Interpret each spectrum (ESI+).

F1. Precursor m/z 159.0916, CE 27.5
strong (>30%): 132.0808 [C9H10N+ loss of HCN] 159.0912 [precursor] 119.0731 [C8H9N+•] 134.9964 116.9861 98.9757 115.0546 [C9H7+ loss of CH4N2] 56.9656
medium (5-30%): 117.0577 [C8H7N+•] 105.0703 [C8H9+ loss of C2H2N2] 141.0181 131.0856 142.0650 [C10H8N+ loss of NH3] 153.0069
Annotation: Ion C10H11N2+, likely [M+H]+ of C10H10N2; structure open. (p = 0.92).

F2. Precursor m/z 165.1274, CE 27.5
strong (>30%): 95.0496 [C6H7O+ loss of C5H10] 165.1273 [precursor] 137.0960 [C9H13O+ loss of C2H4] 82.0657
medium (5-30%): 67.0550 [C5H7+ loss of C6H10O] 109.0650 [C7H9O+ loss of C4H8] 109.1014 [C8H13+ loss of C3H4O] 107.0858 [C8H11+ loss of C3H6O] 91.0547 [C7H7+ loss of C4H10O] 147.0438 81.0705 [C6H9+ loss of C5H8O] 119.0190 119.0857 [C9H11+ loss of C2H6O] 147.1167 [C11H15+ loss of H2O]
Annotation: Ion formula C11H17O+; adduct and structure open. (p = 1.00).

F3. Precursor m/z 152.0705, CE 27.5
strong (>30%): 107.0494 [C7H7O+ loss of CH3NO] 135.0440 [C8H7O2+ loss of NH3] 152.0704 [precursor] 106.0655 [C7H8N+ loss of CH2O2] 111.0443 [C6H7O2+ loss of C2H3N] 79.0548 [C6H7+ loss of C2H3NO2]
medium (5-30%): 134.0602 [C8H8NO+ loss of H2O] 65.0393 [C5H5+ loss of C3H5NO2] 109.0761 56.9656 125.0597 [C7H9O2+ loss of HCN] 70.0658 [C4H8N+ loss of C4H2O2] 96.0813 [C6H10N+ loss of C2O2] 124.0759 [C7H10NO+ loss of CO]
Annotation: Ion formula C8H10NO2+; adduct and structure open. (p = 1.00).

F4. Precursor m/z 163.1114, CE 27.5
strong (>30%): 163.1112 [precursor] 93.0703 [C7H9+ loss of C4H6O] 107.0857 [C8H11+ loss of C3H4O] 135.0439 79.0548 [C6H7+ loss of C5H8O] 91.0546 [C7H7+ loss of C4H8O] 133.0282 105.0701 [C8H9+ loss of C3H6O] 95.0495 [C6H7O+ loss of C5H8] 145.1010 [C11H13+ loss of H2O] 107.0494 [C7H7O+ loss of C4H8] 135.1167 [C10H15+ loss of CO]
medium (5-30%): 121.1012 [C9H13+ loss of C2H2O] 69.0342 [C4H5O+ loss of C7H10]
Annotation: Ion formula C11H15O+; adduct and structure open. (p = 1.00).

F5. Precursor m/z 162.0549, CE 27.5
strong (>30%): 162.0548 [precursor]
medium (5-30%): 135.0442 [C8H7O2+ loss of HCN] 133.0284 [C8H5O2+ loss of CH3N] 120.0809
weak (<5%): 79.0549 [C6H7+ loss of C3HNO2] 116.0498 [C8H6N+ loss of CH2O2] 134.0604 [C8H8NO+ loss of CO] 95.0496 [C6H7O+ loss of C3HNO] 89.0390 [C7H5+ loss of C2H3NO2] 107.0496 [C7H7O+ loss of C2HNO] 120.0444 [C7H6NO+ loss of C2H2O] 91.0549 [C7H7+ loss of C2HNO2] 102.0553 74.0607
Annotation: Ion formula C9H8NO2+; adduct and structure open. (p = 1.00).

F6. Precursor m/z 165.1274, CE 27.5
strong (>30%): 95.0496 [C6H7O+ loss of C5H10] 165.1274 [precursor]
medium (5-30%): 109.0651 [C7H9O+ loss of C4H8] 107.0858 [C8H11+ loss of C3H6O] 147.1168 [C11H15+ loss of H2O] 81.0704 [C6H9+ loss of C5H8O]
weak (<5%): 105.0701 [C8H9+ loss of C3H8O] 55.0551 119.0857 147.0439 95.0860 91.0547 69.0706 96.0530
Annotation: Ion formula C11H17O+; adduct and structure open. (p = 1.00).

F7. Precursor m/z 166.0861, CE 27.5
strong (>30%): 166.0861 [precursor] 82.0657 [C5H8N+ loss of C4H4O2]
medium (5-30%): 110.0967 [C7H12N+ loss of C2O2] 120.0809 [C8H10N+ loss of CH2O2] 81.0579 95.0496 [C6H7O+ loss of C3H5NO] 96.0528 80.0501 [C5H6N+ loss of C4H6O2] 142.9666 93.0703 [C7H9+ loss of C2H3NO2] 138.0909 [C8H12NO+ loss of CO]
weak (<5%): 67.0549 [C5H7+ loss of C4H5NO2] 148.0751 [C9H10NO+ loss of H2O] 138.0997
Annotation: Ion formula C9H12NO2+; adduct and structure open. (p = 1.00).

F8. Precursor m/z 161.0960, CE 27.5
strong (>30%): 161.0960 [precursor] 105.0702 [C8H9+ loss of C3H4O]
medium (5-30%): 146.0725 [C10H10O+•] 133.1011 [C10H13+ loss of CO] 121.0649 [C8H9O+ loss of C3H4] 119.0857 [C9H11+ loss of C2H2O] 91.0547 [C7H7+ loss of C4H6O] 143.0853 [C11H11+ loss of H2O]
weak (<5%): 128.0620 [C10H8+•] 69.0342 [C4H5O+ loss of C7H8] 133.0647 [C9H9O+ loss of C2H4] 93.0703 [C7H9+ loss of C4H4O] 131.0490 [C9H7O+ loss of C2H6] 145.0647 [C10H9O+ loss of CH4]
Annotation: Ion formula C11H13O+; adduct and structure open. (p = 1.00).
Chance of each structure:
2,8-dimethyl-3,4-dihydro-2H-chromen-4-ol, Cc1cccc2c1OC(C)CC2O as [M+H-H2O]+ (4%)
2,6-dimethyl-2H-chromene, Cc1ccc2c(c1)C=CC(C)O2 as [M+H]+ (3%)
2,7-dimethyl-2H-chromene, Cc1ccc2c(c1)OC(C)C=C2 as [M+H]+ (3%)
Cc1ccc2c(c1)C(O)C(C)CO2 as [M+H-H2O]+ (in silico) (3%)
none of these (87%)

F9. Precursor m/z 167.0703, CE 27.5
strong (>30%): 167.0702 [precursor]
medium (5-30%): 123.0442 [C7H7O2+ loss of C2H4O] 78.0470 [C6H6+•] 124.0522 [C7H8O2+•] 79.0549 [C6H7+ loss of C3H4O3] 106.0416 [C7H6O+•] 151.0389 [C8H7O3+ loss of CH4] 152.0467 [C8H8O3+•]
weak (<5%): 95.0496 [C6H7O+ loss of C3H4O2] 107.0497 [C7H7O+ loss of C2H4O2] 109.0763 150.1024 93.0704 [C7H9+ loss of C2H2O3] 109.0288 [C6H5O2+ loss of C3H6O]
Annotation: Ion formula C9H11O3+; adduct and structure open. (p = 1.00).
Chance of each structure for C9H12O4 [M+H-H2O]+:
COc1cc(CO)cc(OC)c1O (29%)
none of these (71%)

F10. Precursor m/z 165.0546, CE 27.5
strong (>30%): 147.0439 [C9H7O2+ loss of H2O] 119.0492 [C8H7O+ loss of CH2O2] 91.0546 [C7H7+ loss of C2H2O3]
medium (5-30%): 81.0341 119.0191 142.0348 119.0856 137.0296 137.0960 95.0496 [C6H7O+ loss of C3H2O2]
weak (<5%): 105.0702 165.0551 [precursor] 67.0549 120.0809
Annotation: Level 3: C9H8O3 | [M+H]+ | p-coumaric acid or isomer | O=C(O)C=Cc1ccc(O)cc1 The spectrum does not separate it from 3-hydroxycinnamic acid (O=C(O)C=Cc1cccc(O)c1).

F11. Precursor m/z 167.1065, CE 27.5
strong (>30%): 121.1013 [C9H13+ loss of CH2O2] 93.0703 [C7H9+ loss of C3H6O2] 69.0706 [C5H9+ loss of C5H6O2] 167.1066 [precursor]
medium (5-30%): 105.0702 [C8H9+ loss of C2H6O2] 79.0548 [C6H7+ loss of C4H8O2] 149.0960 [C10H13O+ loss of H2O] 91.0546 [C7H7+ loss of C3H8O2] 55.0550 [C4H7+] 81.0705 [C6H9+ loss of C4H6O2] 95.0860 [C7H11+ loss of C3H4O2] 111.1170 [C8H15+ loss of C2O2] 123.0806 [C8H11O+ loss of C2H4O] 97.0650 [C6H9O+ loss of C4H6O]
Annotation: Ion C10H15O2+, likely [M+H]+ of C10H14O2; structure open. (p = 0.96).
Chance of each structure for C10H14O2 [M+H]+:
Nepetalactone, CC1=COC(=O)C2C(C)CCC12 (8%)
3-propan-2-ylidene-5-prop-1-en-2-yloxolan-2-one, C=C(C)C1CC(=C(C)C)C(=O)O1 (8%)
Mintlactone, CC1=C2CCC(C)CC2OC1=O (4%)
2,4-dimethyl-3-(2-methylprop-1-enyl)-2H-furan-5-one, CC(C)=CC1=C(C)C(=O)OC1C (4%)
none of these (76%)

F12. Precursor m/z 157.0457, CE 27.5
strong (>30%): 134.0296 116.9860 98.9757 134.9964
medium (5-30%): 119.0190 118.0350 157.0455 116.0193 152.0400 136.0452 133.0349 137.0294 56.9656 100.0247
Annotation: No confident match or formula.

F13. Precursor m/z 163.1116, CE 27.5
strong (>30%): 135.0804 [C9H11O+ loss of C2H4] 107.0858 [C8H11+ loss of C3H4O] 135.0441 163.1115 [precursor] 89.0391 [C7H5+ loss of C4H10O] 145.1011 [C11H13+ loss of H2O] 79.0548 [C6H7+ loss of C5H8O] 93.0703 [C7H9+ loss of C4H6O] 105.0702 [C8H9+ loss of C3H6O] 91.0547 [C7H7+ loss of C4H8O] 117.0337
medium (5-30%): 121.0649 [C8H9O+ loss of C3H6] 145.0284 107.0495 [C7H7O+ loss of C4H8]
Annotation: Ion formula C11H15O+; adduct and structure open. (p = 1.00).

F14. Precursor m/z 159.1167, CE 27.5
strong (>30%): 159.1167 [precursor] 131.0855 [C10H11+ loss of C2H4] 117.0700 [C9H9+ loss of C3H6]
medium (5-30%): 91.0547 [C7H7+ loss of C5H8] 105.0702 [C8H9+ loss of C4H6] 144.0933 [C11H12+•] 129.0699 [C10H9+ loss of C2H6] 130.0777 [C10H10+•] 115.0544 [C9H7+ loss of C3H8] 119.0856 [C9H11+ loss of C3H4]
weak (<5%): 67.0550 [C5H7+ loss of C7H8] 141.0181 79.0550 [C6H7+ loss of C6H8] 81.0705 [C6H9+ loss of C6H6]
Annotation: Ion formula C12H15+; adduct and structure open. (p = 1.00).

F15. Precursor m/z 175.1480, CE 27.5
strong (>30%): 175.1481 [precursor] 119.0857 [C9H11+ loss of C4H8] 133.1012 [C10H13+ loss of C3H6] 105.0703 [C8H9+ loss of C5H10]
medium (5-30%): 69.0706 [C5H9+] 98.9846 91.0548 [C7H7+ loss of C6H12] 147.1168 [C11H15+ loss of C2H4] 81.0705 [C6H9+ loss of C7H10] 55.0550 [C4H7+] 95.0860 [C7H11+ loss of C6H8] 107.0859 [C8H11+ loss of C5H8] 131.0856 [C10H11+ loss of C3H8] 145.1013 [C11H13+ loss of C2H6]
Annotation: Ion formula C13H19+; adduct and structure open. (p = 1.00).
Chance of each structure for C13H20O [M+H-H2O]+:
2,5,5-trimethyl-1,3,6,7-tetrahydronaphthalen-2-ol, CC1(O)CC=C2C(=CCCC2(C)C)C1 (12%)
CC1=CC2=CC(O)CC(C)(C)C2CC1 (in silico) (3%)
none of these (85%)

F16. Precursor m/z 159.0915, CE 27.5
strong (>30%): 132.0807 [C9H10N+ loss of HCN] 159.0913 [precursor] 142.0650 [C10H8N+ loss of NH3] 115.0545 [C9H7+ loss of CH4N2]
medium (5-30%): 130.0652 [C9H8N+ loss of CH3N] 134.9965 117.0577 [C8H7N+•] 116.9860 141.0181 98.9758 118.0654 [C8H8N+ loss of C2H3N] 131.0854 56.9656 118.9675
Annotation: Ion formula C10H11N2+; adduct and structure open. (p = 1.00).

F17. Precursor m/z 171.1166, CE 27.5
strong (>30%): 171.1167 [precursor] 129.0699 [C10H9+ loss of C3H6] 143.0855 [C11H11+ loss of C2H4] 128.0621 [C10H8+•] 156.0933 [C12H12+•]
medium (5-30%): 142.0777 [C11H10+•] 141.0697 [C11H9+ loss of C2H6] 91.0547 [C7H7+ loss of C6H8] 72.0451 89.0714 115.0544 [C9H7+ loss of C4H8] 55.0550 [C4H7+] 105.0703 [C8H9+ loss of C5H6] 79.0548 [C6H7+ loss of C7H8]
Annotation: Ion formula C13H15+; adduct and structure open. (p = 0.99).

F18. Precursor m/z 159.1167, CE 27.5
strong (>30%): 159.1168 [precursor] 131.0855 [C10H11+ loss of C2H4] 117.0701 [C9H9+ loss of C3H6]
medium (5-30%): 144.0933 [C11H12+•] 105.0702 [C8H9+ loss of C4H6] 129.0699 [C10H9+ loss of C2H6] 130.0778 [C10H10+•] 91.0547 [C7H7+ loss of C5H8] 119.0857 [C9H11+ loss of C3H4] 115.0544 [C9H7+ loss of C3H8]
weak (<5%): 157.1013 132.0889 76.9336 117.9596
Annotation: Ion formula C12H15+; adduct and structure open. (p = 1.00).

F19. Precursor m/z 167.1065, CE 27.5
strong (>30%): 121.1012 [C9H13+ loss of CH2O2] 93.0703 [C7H9+ loss of C3H6O2] 69.0706 [C5H9+ loss of C5H6O2] 167.1064 [precursor]
medium (5-30%): 79.0548 [C6H7+ loss of C4H8O2] 105.0701 [C8H9+ loss of C2H6O2] 91.0547 [C7H7+ loss of C3H8O2] 107.0857 [C8H11+ loss of C2H4O2] 149.0959 [C10H13O+ loss of H2O] 81.0705 [C6H9+ loss of C4H6O2] 95.0859 [C7H11+ loss of C3H4O2] 55.0550 [C4H7+] 123.0806 [C8H11O+ loss of C2H4O] 97.0651 [C6H9O+ loss of C4H6O]
Annotation: Ion C10H15O2+, likely [M+H]+ of C10H14O2; structure open. (p = 0.96).
Chance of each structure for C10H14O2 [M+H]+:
Nepetalactone, CC1=COC(=O)C2C(C)CCC12 (8%)
3-propan-2-ylidene-5-prop-1-en-2-yloxolan-2-one, C=C(C)C1CC(=C(C)C)C(=O)O1 (8%)
Mintlactone, CC1=C2CCC(C)CC2OC1=O (4%)
2,4-dimethyl-3-(2-methylprop-1-enyl)-2H-furan-5-one, CC(C)=CC1=C(C)C(=O)OC1C (4%)
none of these (76%)

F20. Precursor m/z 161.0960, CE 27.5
strong (>30%): 161.0961 [precursor] 105.0702 [C8H9+ loss of C3H4O]
medium (5-30%): 146.0726 [C10H10O+•] 133.1012 [C10H13+ loss of CO] 121.0650 [C8H9O+ loss of C3H4]
weak (<5%): 119.0858 [C9H11+ loss of C2H2O] 128.0622 [C10H8+•] 91.0548 [C7H7+ loss of C4H6O] 133.0646 [C9H9O+ loss of C2H4] 143.0854 [C11H11+ loss of H2O] 145.0649 [C10H9O+ loss of CH4] 93.0705 [C7H9+ loss of C4H4O] 107.0495 [C7H7O+ loss of C4H6] 131.0493 [C9H7O+ loss of C2H6]
Annotation: Ion formula C11H13O+; adduct and structure open. (p = 1.00).
Chance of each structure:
2,8-dimethyl-3,4-dihydro-2H-chromen-4-ol, Cc1cccc2c1OC(C)CC2O as [M+H-H2O]+ (4%)
2,6-dimethyl-2H-chromene, Cc1ccc2c(c1)C=CC(C)O2 as [M+H]+ (3%)
2,7-dimethyl-2H-chromene, Cc1ccc2c(c1)OC(C)C=C2 as [M+H]+ (3%)
Cc1ccc2c(c1)C(O)C(C)CO2 as [M+H-H2O]+ (in silico) (3%)
none of these (87%)

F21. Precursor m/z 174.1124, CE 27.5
strong (>30%): 74.0243 [C2H4NO2+] 57.0707 [C4H9+] 85.0654 [C5H9O+ loss of C3H7NO2]
medium (5-30%): 101.0965 [C6H13O+ loss of C2H3NO2] 128.1070 [C7H14NO+ loss of CH2O2] 150.9688 98.9846 97.0289 [C5H5O2+ loss of C3H11NO] 132.9582 96.0449 [C5H6NO+ loss of C3H10O2]
weak (<5%): 72.9378 156.1021 [C8H14NO2+ loss of H2O] 59.0499 [C3H7O+] 70.9586
Annotation: Ion C8H16NO3+, likely [M+H]+ of C8H15NO3; structure open. (p = 0.99).
Chance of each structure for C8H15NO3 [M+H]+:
CC(C)CC(=O)CC(N)C(=O)O (in silico) (19%)
2-amino-4-oxooctanoic acid, CCCCC(=O)CC(N)C(=O)O (15%)
none of these (66%)

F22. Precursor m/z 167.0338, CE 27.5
strong (>30%): 109.0286 [C6H5O2+ loss of C2H2O2] 81.0341 [C5H5O+ loss of C3H2O3] 167.0339 [precursor]
medium (5-30%): 93.0703 121.1013 137.0233 [C7H5O3+ loss of CH2O] 83.0497 [C5H7O+ loss of C3O3] 79.0548 [C6H7+ loss of C2O4] 111.0443 [C6H7O2+ loss of C2O2] 107.0859 53.0393 [C4H5+] 65.0393 [C5H5+] 107.0130 79.0184 [C5H3O+ loss of C3H4O3]
Annotation: Ion formula C8H7O4+; adduct and structure open. (p = 1.00).
Chance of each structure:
3-O-methylgallic acid, COc1cc(C(=O)O)cc(O)c1O as [M+H-H2O]+ (17%)
[1,3]dioxolo[4,5-g][1,3]benzodioxole, c1cc2c(c3c1OCO3)OCO2 as [M+H]+ (7%)
[1,3]dioxolo[4,5-f][1,3]benzodioxole, c1c2c(cc3c1OCO3)OCO2 as [M+H]+ (6%)
none of these (70%)

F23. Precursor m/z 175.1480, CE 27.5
strong (>30%): 175.1480 [precursor] 119.0856 [C9H11+ loss of C4H8] 133.1011 [C10H13+ loss of C3H6]
medium (5-30%): 105.0702 [C8H9+ loss of C5H10] 69.0706 [C5H9+] 147.1165 [C11H15+ loss of C2H4] 91.0546 [C7H7+ loss of C6H12] 145.1011 [C11H13+ loss of C2H6] 55.0550 [C4H7+] 107.0858 [C8H11+ loss of C5H8] 81.0704 [C6H9+ loss of C7H10] 95.0859 [C7H11+ loss of C6H8] 98.9845 93.0703 [C7H9+ loss of C6H10]
Annotation: Ion formula C13H19+; adduct and structure open. (p = 1.00).
Chance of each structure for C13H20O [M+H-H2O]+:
2,5,5-trimethyl-1,3,6,7-tetrahydronaphthalen-2-ol, CC1(O)CC=C2C(=CCCC2(C)C)C1 (12%)
CC1=CC2=CC(O)CC(C)(C)C2CC1 (in silico) (3%)
none of these (85%)

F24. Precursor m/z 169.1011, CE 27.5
strong (>30%): 169.1011 [precursor] 141.0698 [C11H9+ loss of C2H4] 154.0777 [C12H10+•]
medium (5-30%): 153.0699 [C12H9+ loss of CH4] 128.0622 [C10H8+•] 129.0700 [C10H9+ loss of C3H4] 91.0547 [C7H7+ loss of C6H6]
weak (<5%): 167.0856 115.0544 [C9H7+ loss of C4H6] 155.0809 142.0736 152.0612 109.0285 67.0549
Annotation: Ion formula C13H13+; adduct and structure open. (p = 1.00).

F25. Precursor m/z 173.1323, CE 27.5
strong (>30%): 173.1324 [precursor] 131.0855 [C10H11+ loss of C3H6] 145.1011 [C11H13+ loss of C2H4]
medium (5-30%): 158.1089 [C12H14+•] 143.0854 [C11H11+ loss of C2H6] 91.0547 [C7H7+ loss of C6H10] 105.0702 [C8H9+ loss of C5H8] 119.0857 [C9H11+ loss of C4H6] 117.0701 [C9H9+ loss of C4H8] 129.0699 [C10H9+ loss of C3H8] 144.0933 55.0550 [C4H7+] 83.0496 155.0703
Annotation: Ion formula C13H17+; adduct and structure open. (p = 1.00).

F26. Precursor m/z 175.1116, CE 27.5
strong (>30%): 119.0857 [C9H11+ loss of C3H4O] 57.0343 [C3H5O+] 98.9846 133.1011 [C10H13+ loss of C2H2O] 175.1117 [precursor]
medium (5-30%): 105.0702 [C8H9+ loss of C4H6O] 91.0547 [C7H7+ loss of C5H8O] 147.1167 [C11H15+ loss of CO] 147.0804 [C10H11O+ loss of C2H4] 81.0705 [C6H9+ loss of C6H6O] 117.0699 [C9H9+ loss of C3H6O] 157.1013 [C12H13+ loss of H2O] 95.0860 [C7H11+ loss of C5H4O] 129.0698 [C10H9+ loss of C2H6O]
Annotation: Ion formula C12H15O+; adduct and structure open. (p = 1.00).

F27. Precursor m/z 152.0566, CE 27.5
strong (>30%): 152.0565 [precursor]
medium (5-30%): 135.0301 [C5H3N4O+ loss of NH3] 110.0351 [C4H4N3O+ loss of CH2N2] 128.0455
weak (<5%): 147.0503 56.9656 147.0139 119.0189 103.0242 109.0512 [C4H5N4+ loss of HNCO] 134.0460 [C5H4N5+ loss of H2O] 146.9967 57.0342 124.0188
Annotation: Ion formula C5H6N5O+; adduct and structure open. Class: Imidazopyrimidines. (p = 1.00).

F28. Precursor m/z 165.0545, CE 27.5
strong (>30%): 147.0439 [C9H7O2+ loss of H2O] 119.0492 [C8H7O+ loss of CH2O2] 91.0547 [C7H7+ loss of C2H2O3]
medium (5-30%): 119.0192 81.0341 [C5H5O+ loss of C4H4O2]
weak (<5%): 142.0348 137.0295 165.0548 [precursor] 119.0855 95.0496 148.0476 137.0959 137.0595 105.0702
Annotation: Ion formula C9H9O3+; adduct and structure open. (p = 1.00).

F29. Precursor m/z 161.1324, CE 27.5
strong (>30%): 119.0857 [C9H11+ loss of C3H6]
medium (5-30%): 105.0702 [C8H9+ loss of C4H8] 133.1012 [C10H13+ loss of C2H4] 161.1325 [precursor] 91.0547 [C7H7+ loss of C5H10] 117.0702 [C9H9+ loss of C3H8] 55.0551 [C4H7+] 133.0649
weak (<5%): 115.0544 79.0549 [C6H7+ loss of C6H10] 121.1013 120.0891 131.0856 121.0637
Annotation: Ion formula C12H17+; adduct and structure open. (p = 1.00).

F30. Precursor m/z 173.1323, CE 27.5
strong (>30%): 173.1324 [precursor] 131.0855 [C10H11+ loss of C3H6] 158.1089 [C12H14+•]
medium (5-30%): 143.0854 [C11H11+ loss of C2H6] 145.1010 [C11H13+ loss of C2H4] 119.0856 [C9H11+ loss of C4H6] 91.0547 [C7H7+ loss of C6H10] 105.0701 [C8H9+ loss of C5H8] 129.0698 [C10H9+ loss of C3H8] 144.0933 117.0702 [C9H9+ loss of C4H8] 111.0443 55.0550 [C4H7+]
weak (<5%): 83.0497
Annotation: Ion formula C13H17+; adduct and structure open. (p = 1.00).

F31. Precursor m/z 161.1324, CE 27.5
strong (>30%): 119.0857 [C9H11+ loss of C3H6] 105.0702 [C8H9+ loss of C4H8] 161.1325 [precursor] 133.1012 [C10H13+ loss of C2H4]
medium (5-30%): 91.0547 [C7H7+ loss of C5H10] 131.0856 [C10H11+ loss of C2H6] 117.0700 [C9H9+ loss of C3H8]
weak (<5%): 121.1012 [C9H13+ loss of C3H4] 81.0704 [C6H9+ loss of C6H8] 93.0704 [C7H9+ loss of C5H8] 79.0549 69.0706 146.1091 55.0550
Annotation: Ion formula C12H17+; adduct and structure open. (p = 0.99).

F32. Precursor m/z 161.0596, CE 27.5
strong (>30%): 105.0702 [C8H9+ loss of C2O2] 133.0648 [C9H9O+ loss of CO]
medium (5-30%): 115.0545 [C9H7+ loss of CH2O2] 103.0546 [C8H7+ loss of C2H2O2] 79.0549 [C6H7+ loss of C4H2O2] 118.0415 [C8H6O+•] 161.0597 [precursor] 91.0547 [C7H7+ loss of C3H2O2] 119.0857 55.0187 [C3H3O+] 95.0496 [C6H7O+ loss of C4H2O]
weak (<5%): 131.0493 [C9H7O+ loss of CH2O] 133.1011 143.0604
Annotation: Ion formula C10H9O2+; adduct and structure open. (p = 1.00).
Chance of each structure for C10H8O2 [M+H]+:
Viburtinal, Cc1cocc2c(C=O)ccc1-2 (9%)
3-methyl-1-benzofuran-7-carbaldehyde, Cc1coc2c(C=O)cccc12 (4%)
none of these (87%)

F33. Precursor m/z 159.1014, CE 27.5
strong (>30%): 57.0706 [C4H9+] 85.0653 [C5H9O+ loss of C3H6O2] 57.0343 [C3H5O+]
medium (5-30%): 103.0756 [C5H11O2+ loss of C3H4O] 159.1018 [precursor] 131.0854 141.0182 76.9335 81.0704 [C6H9+ loss of C2H6O3] 91.0546 [C7H7+ loss of CH8O3] 103.0544 134.9964 117.0706 61.0292 [C2H5O2+ loss of C6H10O]
Annotation: Ion formula C8H15O3+; adduct and structure open. (p = 1.00).

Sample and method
Species named by the depositors: Oenanthe javanica
Instrument: Q Exactive
Study: Reference metabolome of Oenanthe javanica, several tissues, redundant spectra removed
